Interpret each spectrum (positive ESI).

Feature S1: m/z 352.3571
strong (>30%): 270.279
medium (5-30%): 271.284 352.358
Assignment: Likely formula C23H45NO ([M+H]+, ion C23H46NO+). RT 9.3 min.
Ranked candidates for C23H45NO [M+H]+: N-cyclohexylheptadecanamide, CCCCCCCCCCCCCCCCC(=O)NC1CCCCC1 25%; CCCCCCCCCCCCCCCC(=O)N(C)C1CCCCC1 (in silico) 4%; something else 71%

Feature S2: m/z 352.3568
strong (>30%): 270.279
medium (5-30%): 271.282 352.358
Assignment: Likely formula C23H45NO ([M+H]+, ion C23H46NO+). RT 9.3 min.
Ranked candidates for C23H45NO [M+H]+: N-cyclohexylheptadecanamide, CCCCCCCCCCCCCCCCC(=O)NC1CCCCC1 25%; CCCCCCCCCCCCCCCC(=O)N(C)C1CCCCC1 (in silico) 4%; something else 71%

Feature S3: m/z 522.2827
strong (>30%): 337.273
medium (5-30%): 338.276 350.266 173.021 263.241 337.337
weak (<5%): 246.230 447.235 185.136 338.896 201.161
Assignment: The ion is C24H45NO9P+. Class: Glycerophospholipids. RT 6.2 min.

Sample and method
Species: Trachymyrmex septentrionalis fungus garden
Acquired on: maXis
Method: C18 reversed phase, ESI, maXis Q-TOF
Material: fungus garden
Extract: dichloromethane/methanol
Dataset: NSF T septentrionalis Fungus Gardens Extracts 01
